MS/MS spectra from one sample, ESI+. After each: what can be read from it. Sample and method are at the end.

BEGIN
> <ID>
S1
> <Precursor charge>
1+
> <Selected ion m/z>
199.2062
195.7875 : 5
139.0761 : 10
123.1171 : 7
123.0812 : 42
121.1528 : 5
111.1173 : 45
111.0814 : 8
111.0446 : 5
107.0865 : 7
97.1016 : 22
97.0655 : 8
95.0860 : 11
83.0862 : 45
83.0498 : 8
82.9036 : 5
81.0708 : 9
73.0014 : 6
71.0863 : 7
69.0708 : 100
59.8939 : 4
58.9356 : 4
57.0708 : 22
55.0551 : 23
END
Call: Ion C13H27O+, likely [M+H]+ of C13H26O; structure open. (p = 0.92). Retention 18.5 min.
Peak assignments: 55.0551 C4H7+; 57.0708 C4H9+; 69.0708 C5H9+; 71.0863 C5H11+; 81.0708 C6H9+; 83.0862 C6H11+; 95.0860 C7H11+; 97.1016 C7H13+; 111.1173 C8H15+ (C5H12O lost)

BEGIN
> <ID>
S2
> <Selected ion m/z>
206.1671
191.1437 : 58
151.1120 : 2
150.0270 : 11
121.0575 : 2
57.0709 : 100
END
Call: No annotation. Retention 18.5 min.

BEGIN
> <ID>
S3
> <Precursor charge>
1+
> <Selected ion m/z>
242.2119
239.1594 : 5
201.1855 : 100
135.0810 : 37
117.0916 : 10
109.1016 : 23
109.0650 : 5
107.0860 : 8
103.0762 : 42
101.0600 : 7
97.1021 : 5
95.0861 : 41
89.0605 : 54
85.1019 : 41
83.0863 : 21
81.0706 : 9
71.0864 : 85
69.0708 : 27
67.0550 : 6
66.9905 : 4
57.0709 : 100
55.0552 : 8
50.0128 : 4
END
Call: Composition C14H28NO2+; not identified further. (p = 0.94). Retention 18.5 min.
Peak assignments: 55.0552 C4H7+; 57.0709 C4H9+; 67.0550 C5H7+; 69.0708 C5H9+; 71.0864 C5H11+; 81.0706 C6H9+; 83.0863 C6H11+; 85.1019 C6H13+; 95.0861 C7H11+; 97.1021 C7H13+; 101.0600 C5H9O2+; 103.0762 C5H11O2+; 107.0860 C8H11+; 109.0650 C7H9O+; 109.1016 C8H13+; 117.0916 C6H13O2+; 201.1855 C12H25O2+ (C2H3N lost)

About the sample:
Source given for the study: C57BL/6
Instrument: Q-Exactive
Preparation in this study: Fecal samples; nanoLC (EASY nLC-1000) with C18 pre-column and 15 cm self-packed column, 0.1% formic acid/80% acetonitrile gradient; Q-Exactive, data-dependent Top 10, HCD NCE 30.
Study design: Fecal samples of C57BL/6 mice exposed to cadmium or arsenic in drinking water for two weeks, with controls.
Method: nanoLC Q-Exactive positive DDA
Study: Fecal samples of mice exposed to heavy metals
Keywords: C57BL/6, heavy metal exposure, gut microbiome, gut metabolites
